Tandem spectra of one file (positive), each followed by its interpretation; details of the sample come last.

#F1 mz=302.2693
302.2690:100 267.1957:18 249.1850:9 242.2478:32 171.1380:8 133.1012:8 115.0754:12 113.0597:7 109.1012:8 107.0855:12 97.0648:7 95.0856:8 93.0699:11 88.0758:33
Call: The ion is C17H36NO3+. Retention 9.5 min.
Peak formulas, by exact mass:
302.2690: C17H36NO3+ precursor
242.2478: C15H32NO+ loss of C2H4O2
171.1380: C10H19O2+ loss of C7H17NO
133.1012: C10H13+ loss of C7H23NO3
115.0754: C6H11O2+ loss of C11H25NO
113.0597: C6H9O2+ loss of C11H27NO
109.1012: C8H13+ loss of C9H23NO3
107.0855: C8H11+ loss of C9H25NO3
97.0648: C6H9O+
95.0856: C7H11+
93.0699: C7H9+
88.0758: C4H10NO+

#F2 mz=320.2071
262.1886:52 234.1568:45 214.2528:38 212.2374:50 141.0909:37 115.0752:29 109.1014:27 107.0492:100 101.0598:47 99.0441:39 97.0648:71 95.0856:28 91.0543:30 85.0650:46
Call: The ion is C15H30NO6+. This ion alone may not settle the call. Retention 9.9 min.
Peak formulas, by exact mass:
141.0909: C8H13O2+ loss of C7H17NO4
115.0752: C6H11O2+
109.1014: C8H13+
107.0492: C7H7O+
101.0598: C5H9O2+
99.0441: C5H7O2+
97.0648: C6H9O+
95.0856: C7H11+
91.0543: C7H7+
85.0650: C5H9O+

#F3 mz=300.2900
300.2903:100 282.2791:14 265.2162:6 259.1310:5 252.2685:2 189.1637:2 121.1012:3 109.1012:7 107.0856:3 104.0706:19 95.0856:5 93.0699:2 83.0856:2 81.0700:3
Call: Ion C18H38NO2+, likely [M+H]+ of C18H37NO2; structure open. Retention 10.0 min.
Peak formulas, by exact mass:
300.2903: C18H38NO2+ precursor
282.2791: C18H36NO+ loss of H2O
252.2685: C17H34N+ loss of CH4O2
109.1012: C8H13+ loss of C10H25NO2
107.0856: C8H11+ loss of C10H27NO2
104.0706: C4H10NO2+ loss of C14H28
95.0856: C7H11+
93.0699: C7H9+
83.0856: C6H11+
81.0700: C6H9+

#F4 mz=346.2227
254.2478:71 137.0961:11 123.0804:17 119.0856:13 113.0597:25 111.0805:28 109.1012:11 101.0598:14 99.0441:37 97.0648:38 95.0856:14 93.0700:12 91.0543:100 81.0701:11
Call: Ion formula probably C17H32NO6+. Retention 9.4 min.
Peak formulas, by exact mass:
137.0961: C9H13O+
119.0856: C9H11+
113.0597: C6H9O2+
111.0805: C7H11O+
109.1012: C8H13+
101.0598: C5H9O2+
99.0441: C5H7O2+
97.0648: C6H9O+
95.0856: C7H11+
93.0700: C7H9+
91.0543: C7H7+
81.0701: C6H9+

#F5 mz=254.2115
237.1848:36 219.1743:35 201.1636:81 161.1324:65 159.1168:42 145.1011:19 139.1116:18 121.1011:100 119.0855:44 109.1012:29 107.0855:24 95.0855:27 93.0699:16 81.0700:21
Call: The ion is C15H28NO2+. Retention 9.6 min.
Peak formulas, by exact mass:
237.1848: C15H25O2+ loss of NH3
219.1743: C15H23O+ loss of H2O + NH3
201.1636: C15H21+ loss of 2 H2O + NH3
161.1324: C12H17+ loss of C3H11NO2
159.1168: C12H15+ loss of C3H13NO2
139.1116: C9H15O+ loss of C6H13NO
119.0855: C9H11+ loss of C6H17NO2
109.1012: C8H13+ loss of C7H15NO2
107.0855: C8H11+ loss of C7H17NO2
95.0855: C7H11+ loss of C8H17NO2
93.0699: C7H9+ loss of C8H19NO2
81.0700: C6H9+ loss of C9H19NO2

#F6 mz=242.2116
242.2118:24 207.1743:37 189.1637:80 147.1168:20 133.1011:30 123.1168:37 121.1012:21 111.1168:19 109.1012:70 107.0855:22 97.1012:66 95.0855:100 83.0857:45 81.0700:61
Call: The ion is C14H28NO2+. Retention 9.8 min.
Peak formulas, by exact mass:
242.2118: C14H28NO2+ precursor
207.1743: C14H23O+ loss of H2O + NH3
189.1637: C14H21+ loss of 2 H2O + NH3
147.1168: C11H15+ loss of C3H13NO2
133.1011: C10H13+ loss of C4H15NO2
123.1168: C9H15+ loss of C5H13NO2
111.1168: C8H15+ loss of C6H13NO2
109.1012: C8H13+ loss of C6H15NO2
107.0855: C8H11+ loss of C6H17NO2
97.1012: C7H13+ loss of C7H15NO2
95.0855: C7H11+ loss of C7H17NO2
83.0857: C6H11+ loss of C8H17NO2
81.0700: C6H9+ loss of C8H19NO2

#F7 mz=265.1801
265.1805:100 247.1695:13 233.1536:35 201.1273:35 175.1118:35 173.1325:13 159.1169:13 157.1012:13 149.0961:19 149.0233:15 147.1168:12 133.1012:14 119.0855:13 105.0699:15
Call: The ion is C16H25O3+. Retention 9.9 min.
Peak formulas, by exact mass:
265.1805: C16H25O3+ precursor
247.1695: C16H23O2+ loss of H2O
233.1536: C15H21O2+ loss of CH4O
201.1273: C14H17O+ loss of C2H8O2
175.1118: C12H15O+ loss of C4H10O2
173.1325: C13H17+ loss of C3H8O3
159.1169: C12H15+ loss of C4H10O3
149.0961: C10H13O+ loss of C6H12O2
147.1168: C11H15+ loss of C5H10O3
133.1012: C10H13+ loss of C6H12O3
119.0855: C9H11+ loss of C7H14O3
105.0699: C8H9+ loss of C8H16O3

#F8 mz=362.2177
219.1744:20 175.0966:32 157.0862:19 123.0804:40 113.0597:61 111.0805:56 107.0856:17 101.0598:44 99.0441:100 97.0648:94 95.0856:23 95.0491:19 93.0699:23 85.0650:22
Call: Ion C17H32NO7+, likely [M+NH4]+ of C17H28O7; structure open. Retention 9.4 min.
Peak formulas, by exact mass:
219.1744: C15H23O+ loss of C2H9NO6
175.0966: C8H15O4+ loss of C9H17NO3
157.0862: C8H13O3+
113.0597: C6H9O2+
111.0805: C7H11O+
107.0856: C8H11+
101.0598: C5H9O2+
99.0441: C5H7O2+
97.0648: C6H9O+
95.0856: C7H11+
95.0491: C6H7O+
93.0699: C7H9+
85.0650: C5H9O+

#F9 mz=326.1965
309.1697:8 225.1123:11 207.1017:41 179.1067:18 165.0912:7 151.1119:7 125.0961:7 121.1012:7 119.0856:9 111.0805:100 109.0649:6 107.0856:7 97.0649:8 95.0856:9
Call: Ion C17H28NO5+, likely [M+NH4]+ of C17H24O5; structure open. Retention 9.8 min.
Peak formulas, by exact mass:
309.1697: C17H25O5+ loss of NH3
225.1123: C12H17O4+ loss of C5H11NO
207.1017: C12H15O3+ loss of C5H13NO2
179.1067: C11H15O2+ loss of C6H13NO3
165.0912: C10H13O2+ loss of C7H15NO3
151.1119: C10H15O+ loss of C7H13NO4
125.0961: C8H13O+
119.0856: C9H11+
111.0805: C7H11O+
109.0649: C7H9O+
107.0856: C8H11+
97.0649: C6H9O+
95.0856: C7H11+

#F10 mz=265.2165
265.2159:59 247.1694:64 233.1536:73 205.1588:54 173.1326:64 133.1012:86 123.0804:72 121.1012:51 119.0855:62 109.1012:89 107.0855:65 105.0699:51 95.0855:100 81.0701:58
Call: The ion is C17H29O2+. Retention 9.8 min.
Peak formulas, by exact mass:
265.2159: C17H29O2+ precursor
205.1588: C14H21O+ loss of C3H8O
133.1012: C10H13+ loss of C7H16O2
119.0855: C9H11+ loss of C8H18O2
109.1012: C8H13+ loss of C9H16O2
107.0855: C8H11+ loss of C9H18O2
105.0699: C8H9+ loss of C9H20O2
95.0855: C7H11+ loss of C10H18O2
81.0701: C6H9+ loss of C11H20O2

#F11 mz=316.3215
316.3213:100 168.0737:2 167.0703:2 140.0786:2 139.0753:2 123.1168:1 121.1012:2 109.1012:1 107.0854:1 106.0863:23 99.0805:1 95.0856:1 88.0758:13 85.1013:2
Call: The ion is C19H42NO2+. Retention 10.0 min.
Peak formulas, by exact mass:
316.3213: C19H42NO2+ precursor
123.1168: C9H15+ loss of C10H27NO2
109.1012: C8H13+
107.0854: C8H11+
99.0805: C6H11O+
95.0856: C7H11+
85.1013: C6H13+

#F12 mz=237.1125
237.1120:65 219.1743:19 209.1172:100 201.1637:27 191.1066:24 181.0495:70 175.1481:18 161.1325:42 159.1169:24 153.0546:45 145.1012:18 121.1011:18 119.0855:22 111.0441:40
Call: The ion is C13H17O4+. Retention 10.1 min.
Peak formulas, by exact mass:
237.1120: C13H17O4+ precursor
209.1172: C12H17O3+ loss of CO
191.1066: C12H15O2+ loss of CH2O2
181.0495: C9H9O4+ loss of C4H8
159.1169: C12H15+ loss of CH2O4
153.0546: C8H9O3+ loss of C5H8O
145.1012: C11H13+ loss of C2H4O4
119.0855: C9H11+ loss of C4H6O4
111.0441: C6H7O2+ loss of C7H10O2

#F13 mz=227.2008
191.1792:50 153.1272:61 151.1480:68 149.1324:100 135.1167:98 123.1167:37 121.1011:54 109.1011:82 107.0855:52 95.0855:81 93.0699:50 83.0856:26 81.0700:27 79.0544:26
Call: The ion is C14H27O2+. Retention 9.7 min.
Peak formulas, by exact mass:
191.1792: C14H23+ loss of 2 H2O
153.1272: C10H17O+ loss of C4H10O
151.1480: C11H19+ loss of C3H8O2
149.1324: C11H17+ loss of C3H10O2
123.1167: C9H15+ loss of C5H12O2
109.1011: C8H13+ loss of C6H14O2
107.0855: C8H11+ loss of C6H16O2
95.0855: C7H11+ loss of C7H16O2
93.0699: C7H9+ loss of C7H18O2
83.0856: C6H11+ loss of C8H16O2
81.0700: C6H9+ loss of C8H18O2
79.0544: C6H7+ loss of C8H20O2

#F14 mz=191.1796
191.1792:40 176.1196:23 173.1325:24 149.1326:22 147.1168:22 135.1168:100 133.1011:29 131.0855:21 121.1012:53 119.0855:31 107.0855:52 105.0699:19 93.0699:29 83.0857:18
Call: The ion is C14H23+. Retention 9.7 min.
Peak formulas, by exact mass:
191.1792: C14H23+ precursor
149.1326: C11H17+ loss of C3H6
147.1168: C11H15+ loss of C3H8
135.1168: C10H15+ loss of C4H8
133.1011: C10H13+ loss of C4H10
119.0855: C9H11+ loss of C5H12
107.0855: C8H11+ loss of C6H12
105.0699: C8H9+ loss of C6H14
93.0699: C7H9+ loss of C7H14
83.0857: C6H11+ loss of C8H12

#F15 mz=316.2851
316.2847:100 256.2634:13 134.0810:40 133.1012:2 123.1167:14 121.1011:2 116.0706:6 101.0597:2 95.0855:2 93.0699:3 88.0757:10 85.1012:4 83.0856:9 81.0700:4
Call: The ion is C18H38NO3+. Retention 9.8 min.
Peak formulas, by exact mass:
316.2847: C18H38NO3+ precursor
256.2634: C16H34NO+ loss of C2H4O2
134.0810: C5H12NO3+ loss of C13H26
133.1012: C10H13+ loss of C8H25NO3
123.1167: C9H15+ loss of C9H23NO3
116.0706: C5H10NO2+
101.0597: C5H9O2+
95.0855: C7H11+
93.0699: C7H9+
88.0757: C4H10NO+
85.1012: C6H13+
83.0856: C6H11+
81.0700: C6H9+

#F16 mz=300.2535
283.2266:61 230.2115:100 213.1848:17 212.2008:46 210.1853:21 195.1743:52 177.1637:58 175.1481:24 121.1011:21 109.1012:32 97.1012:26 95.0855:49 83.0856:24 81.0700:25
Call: Ion formula probably C17H34NO3+. Retention 9.8 min.
Peak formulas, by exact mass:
283.2266: C17H31O3+ loss of NH3
230.2115: C13H28NO2+ loss of C4H6O
213.1848: C13H25O2+ loss of C4H9NO
212.2008: C13H26NO+ loss of C4H8O2
210.1853: C13H24NO+ loss of C4H10O2
195.1743: C13H23O+ loss of C4H11NO2
109.1012: C8H13+ loss of C9H21NO3
97.1012: C7H13+
95.0855: C7H11+
83.0856: C6H11+
81.0700: C6H9+

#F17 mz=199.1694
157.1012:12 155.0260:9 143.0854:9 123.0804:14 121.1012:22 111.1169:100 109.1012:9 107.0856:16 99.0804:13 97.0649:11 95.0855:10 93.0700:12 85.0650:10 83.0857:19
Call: The ion is C12H23O2+. Retention 9.5 min.
Peak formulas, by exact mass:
111.1169: C8H15+ loss of C4H8O2
109.1012: C8H13+ loss of C4H10O2
107.0856: C8H11+ loss of C4H12O2
99.0804: C6H11O+ loss of C6H12O
97.0649: C6H9O+ loss of C6H14O
95.0855: C7H11+ loss of C5H12O2
93.0700: C7H9+ loss of C5H14O2
85.0650: C5H9O+ loss of C7H14O
83.0857: C6H11+ loss of C6H12O2

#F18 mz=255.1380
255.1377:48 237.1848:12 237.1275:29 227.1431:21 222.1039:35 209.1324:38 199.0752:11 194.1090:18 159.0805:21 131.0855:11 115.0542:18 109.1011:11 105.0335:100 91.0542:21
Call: The ion is C17H19O2+. Retention 9.9 min.
Peak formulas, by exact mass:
255.1377: C17H19O2+ precursor
237.1275: C17H17O+ loss of H2O
227.1431: C16H19O+ loss of CO
222.1039: C16H14O+•
209.1324: C16H17+ loss of CH2O2
199.0752: C13H11O2+ loss of C4H8
194.1090: C15H14+•
159.0805: C11H11O+ loss of C6H8O
131.0855: C10H11+ loss of C7H8O2
115.0542: C9H7+ loss of C8H12O2
109.1011: C8H13+ loss of C9H6O2
105.0335: C7H5O+ loss of C10H14O
91.0542: C7H7+ loss of C10H12O2

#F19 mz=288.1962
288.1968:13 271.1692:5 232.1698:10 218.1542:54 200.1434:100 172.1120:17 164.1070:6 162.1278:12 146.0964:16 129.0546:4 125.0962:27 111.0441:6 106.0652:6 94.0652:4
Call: The ion is C18H26NO2+. Retention 9.8 min.
Peak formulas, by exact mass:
288.1968: C18H26NO2+ precursor
271.1692: C18H23O2+ loss of NH3
232.1698: C15H22NO+ loss of C3H4O
218.1542: C14H20NO+ loss of C4H6O
200.1434: C14H18N+ loss of C4H8O2
172.1120: C12H14N+ loss of C6H12O2
164.1070: C10H14NO+ loss of C8H12O
162.1278: C11H16N+ loss of C7H10O2
146.0964: C10H12N+ loss of C8H14O2
125.0962: C8H13O+ loss of C10H13NO
111.0441: C6H7O2+ loss of C12H19N
106.0652: C7H8N+ loss of C11H18O2

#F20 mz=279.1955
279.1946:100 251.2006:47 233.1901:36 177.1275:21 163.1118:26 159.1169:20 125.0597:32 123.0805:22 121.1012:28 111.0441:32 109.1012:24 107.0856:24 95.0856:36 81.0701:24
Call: The ion is C17H27O3+. Retention 9.7 min.
Peak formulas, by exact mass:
279.1946: C17H27O3+ precursor
251.2006: C16H27O2+ loss of CO
233.1901: C16H25O+ loss of CH2O2
177.1275: C12H17O+ loss of C5H10O2
163.1118: C11H15O+ loss of C6H12O2
159.1169: C12H15+ loss of C5H12O3
125.0597: C7H9O2+ loss of C10H18O
111.0441: C6H7O2+ loss of C11H20O
109.1012: C8H13+ loss of C9H14O3
107.0856: C8H11+ loss of C9H16O3
95.0856: C7H11+ loss of C10H16O3
81.0701: C6H9+ loss of C11H18O3

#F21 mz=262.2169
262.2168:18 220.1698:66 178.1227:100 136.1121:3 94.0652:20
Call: Ion C17H28NO+, likely [M+H]+ of C17H27NO; structure open. Retention 10.0 min.
Possible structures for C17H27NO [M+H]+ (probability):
N-[2,6-di(propan-2-yl)phenyl]pentanamide, CCCCC(=O)Nc1c(C(C)C)cccc1C(C)C 0.28
N-[2,6-di(propan-2-yl)phenyl]-3-methylbutanamide, CC(C)CC(=O)Nc1c(C(C)C)cccc1C(C)C 0.04
other 0.68
Peak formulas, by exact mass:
262.2168: C17H28NO+ precursor
220.1698: C14H22NO+ loss of C3H6
178.1227: C11H16NO+ loss of C6H12
94.0652: C6H8N+ loss of C11H20O

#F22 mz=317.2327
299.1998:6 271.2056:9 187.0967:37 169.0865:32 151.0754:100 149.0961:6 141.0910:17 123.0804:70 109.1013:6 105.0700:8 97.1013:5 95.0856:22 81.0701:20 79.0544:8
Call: Ion C17H33O5+, likely [M+H]+ of C17H32O5; structure open. Retention 10.0 min.
Peak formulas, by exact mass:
187.0967: C9H15O4+ loss of C8H18O
169.0865: C9H13O3+ loss of C8H20O2
151.0754: C9H11O2+ loss of C8H22O3
149.0961: C10H13O+ loss of C7H20O4
141.0910: C8H13O2+ loss of C9H20O3
109.1013: C8H13+
105.0700: C8H9+
97.1013: C7H13+
95.0856: C7H11+
81.0701: C6H9+
79.0544: C6H7+

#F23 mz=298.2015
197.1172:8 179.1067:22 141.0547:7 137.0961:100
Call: The ion is C16H28NO4+. Retention 9.8 min.
Peak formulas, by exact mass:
197.1172: C11H17O3+ loss of C5H11NO
179.1067: C11H15O2+ loss of C5H13NO2
141.0547: C7H9O3+ loss of C9H19NO
137.0961: C9H13O+ loss of C7H15NO3

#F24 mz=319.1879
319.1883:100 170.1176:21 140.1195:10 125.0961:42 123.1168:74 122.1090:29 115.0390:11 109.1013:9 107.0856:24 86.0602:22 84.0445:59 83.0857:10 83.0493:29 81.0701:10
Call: The ion is C17H28NaO4+. This ion alone may not settle the call. Retention 9.7 min.
Peak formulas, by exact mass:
319.1883: C17H28NaO4+ precursor
125.0961: C8H13O+ loss of C9H15NaO3
123.1168: C9H15+ loss of C8H13NaO4
115.0390: C5H7O3+
109.1013: C8H13+
107.0856: C8H11+
83.0857: C6H11+
83.0493: C5H7O+
81.0701: C6H9+

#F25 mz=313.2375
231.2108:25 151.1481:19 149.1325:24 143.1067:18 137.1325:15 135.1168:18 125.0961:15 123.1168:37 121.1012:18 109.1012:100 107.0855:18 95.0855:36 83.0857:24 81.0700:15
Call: The ion is C18H33O4+. Retention 9.7 min.
Peak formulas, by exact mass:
231.2108: C17H27+ loss of CH6O4
151.1481: C11H19+ loss of C7H14O4
149.1325: C11H17+ loss of C7H16O4
143.1067: C8H15O2+ loss of C10H18O2
137.1325: C10H17+ loss of C8H16O4
135.1168: C10H15+ loss of C8H18O4
125.0961: C8H13O+ loss of C10H20O3
123.1168: C9H15+ loss of C9H18O4
109.1012: C8H13+
107.0855: C8H11+
95.0855: C7H11+
83.0857: C6H11+
81.0700: C6H9+

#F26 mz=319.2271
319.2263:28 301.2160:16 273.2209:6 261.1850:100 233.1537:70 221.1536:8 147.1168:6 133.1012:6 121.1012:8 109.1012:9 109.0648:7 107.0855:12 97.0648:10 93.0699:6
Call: The ion is C20H31O3+. Retention 9.9 min.
Peak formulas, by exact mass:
319.2263: C20H31O3+ precursor
301.2160: C20H29O2+ loss of H2O
273.2209: C19H29O+ loss of CH2O2
261.1850: C17H25O2+ loss of C3H6O
233.1537: C15H21O2+ loss of C5H10O
221.1536: C14H21O2+ loss of C6H10O
147.1168: C11H15+ loss of C9H16O3
133.1012: C10H13+ loss of C10H18O3
109.1012: C8H13+
109.0648: C7H9O+
107.0855: C8H11+
97.0648: C6H9O+
93.0699: C7H9+

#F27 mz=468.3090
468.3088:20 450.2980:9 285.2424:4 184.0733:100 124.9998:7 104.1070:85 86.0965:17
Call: Fragments are those of a lysophosphatidylcholine. Mass fits LPC 14:0, C22H46NO7P, as [M+H]+. Retention 9.7 min.
Peak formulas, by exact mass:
468.3088: C22H47NO7P+ precursor
450.2980: C22H45NO6P+ loss of H2O
184.0733: C5H15NO4P+
124.9998: C2H6O4P+
104.1070: C5H14NO+
86.0965: C5H12N+

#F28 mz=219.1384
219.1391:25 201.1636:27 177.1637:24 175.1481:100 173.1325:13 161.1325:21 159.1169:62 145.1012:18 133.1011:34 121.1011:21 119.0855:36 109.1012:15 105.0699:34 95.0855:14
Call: The ion is C14H19O2+. Retention 9.5 min.
Peak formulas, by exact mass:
219.1391: C14H19O2+ precursor
175.1481: C13H19+ loss of CO2
173.1325: C13H17+ loss of CH2O2
161.1325: C12H17+ loss of C2H2O2
159.1169: C12H15+ loss of C2H4O2
145.1012: C11H13+ loss of C3H6O2
133.1011: C10H13+ loss of C4H6O2
119.0855: C9H11+ loss of C5H8O2
109.1012: C8H13+ loss of C6H6O2
105.0699: C8H9+ loss of C6H10O2
95.0855: C7H11+ loss of C7H8O2

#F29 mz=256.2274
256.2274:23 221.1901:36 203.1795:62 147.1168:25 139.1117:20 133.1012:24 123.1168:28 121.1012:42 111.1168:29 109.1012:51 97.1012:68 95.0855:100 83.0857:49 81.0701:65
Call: The ion is C15H30NO2+. Retention 10.2 min.
Peak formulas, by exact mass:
256.2274: C15H30NO2+ precursor
221.1901: C15H25O+ loss of H2O + NH3
203.1795: C15H23+ loss of 2 H2O + NH3
139.1117: C9H15O+ loss of C6H15NO
133.1012: C10H13+ loss of C5H17NO2
123.1168: C9H15+ loss of C6H15NO2
111.1168: C8H15+ loss of C7H15NO2
109.1012: C8H13+ loss of C7H17NO2
97.1012: C7H13+ loss of C8H17NO2
95.0855: C7H11+ loss of C8H19NO2
83.0857: C6H11+ loss of C9H19NO2
81.0701: C6H9+ loss of C9H21NO2

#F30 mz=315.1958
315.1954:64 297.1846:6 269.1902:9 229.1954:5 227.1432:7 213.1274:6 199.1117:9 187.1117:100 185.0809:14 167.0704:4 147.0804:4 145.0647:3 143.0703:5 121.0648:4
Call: Level 3: C20H26O3 | [M+H]+ | 1,4a-dimethyl-9-oxo-7-propan-2-yl-3,4,10,10a-tetrahydro-2H-phenanthrene-1-carboxylic acid or isomer | CC(C)c1ccc2c(c1)C(=O)CC1C(C)(C(=O)O)CCCC21C. Class: Prenol lipids. Retention 10.2 min.
Peak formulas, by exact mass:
315.1954: C20H27O3+ precursor
269.1902: C19H25O+ loss of CH2O2
227.1432: C16H19O+ loss of C4H8O2
213.1274: C15H17O+ loss of C5H10O2
199.1117: C14H15O+ loss of C6H12O2
187.1117: C13H15O+ loss of C7H12O2
147.0804: C10H11O+ loss of C10H16O2
145.0647: C10H9O+ loss of C10H18O2

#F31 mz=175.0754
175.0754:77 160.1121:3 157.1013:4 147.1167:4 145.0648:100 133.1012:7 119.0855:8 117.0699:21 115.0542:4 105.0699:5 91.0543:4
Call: The ion is C11H11O2+. Retention 9.7 min.
Peak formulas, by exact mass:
175.0754: C11H11O2+ precursor
145.0648: C10H9O+ loss of CH2O
119.0855: C9H11+ loss of C2O2
117.0699: C9H9+ loss of C2H2O2
105.0699: C8H9+ loss of C3H2O2

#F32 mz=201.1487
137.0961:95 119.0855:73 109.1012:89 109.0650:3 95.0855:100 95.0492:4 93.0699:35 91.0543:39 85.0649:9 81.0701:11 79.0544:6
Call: The ion is C11H21O3+. Retention 9.5 min.
Peak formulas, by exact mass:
137.0961: C9H13O+ loss of C2H8O2
119.0855: C9H11+ loss of C2H10O3
109.1012: C8H13+ loss of C3H8O3
95.0855: C7H11+ loss of C4H10O3
95.0492: C6H7O+ loss of C5H14O2
93.0699: C7H9+ loss of C4H12O3
91.0543: C7H7+ loss of C4H14O3
85.0649: C5H9O+ loss of C6H12O2
81.0701: C6H9+ loss of C5H12O3
79.0544: C6H7+ loss of C5H14O3

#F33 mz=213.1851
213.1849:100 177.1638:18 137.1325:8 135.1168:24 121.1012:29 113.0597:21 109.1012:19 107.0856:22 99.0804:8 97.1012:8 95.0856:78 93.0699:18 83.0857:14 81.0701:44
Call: Ion C13H25O2+, likely [M+H]+ of C13H24O2; structure open. Retention 9.6 min.
Peak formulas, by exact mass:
213.1849: C13H25O2+ precursor
177.1638: C13H21+ loss of 2 H2O
137.1325: C10H17+ loss of C3H8O2
135.1168: C10H15+ loss of C3H10O2
113.0597: C6H9O2+ loss of C7H16
109.1012: C8H13+ loss of C5H12O2
107.0856: C8H11+ loss of C5H14O2
99.0804: C6H11O+ loss of C7H14O
97.1012: C7H13+ loss of C6H12O2
95.0856: C7H11+ loss of C6H14O2
93.0699: C7H9+ loss of C6H16O2
83.0857: C6H11+ loss of C7H14O2
81.0701: C6H9+ loss of C7H16O2

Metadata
Source given for the study: environmental samples
Instrument: Q Exactive
Preparation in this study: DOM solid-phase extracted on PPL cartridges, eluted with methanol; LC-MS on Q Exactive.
Sample: extract: PPL solid-phase extraction, methanol; setting: water depth 900 m; material: seawater dissolved organic matter (PPL extract)
Data set: DOM - Patagonia Fjord
Repository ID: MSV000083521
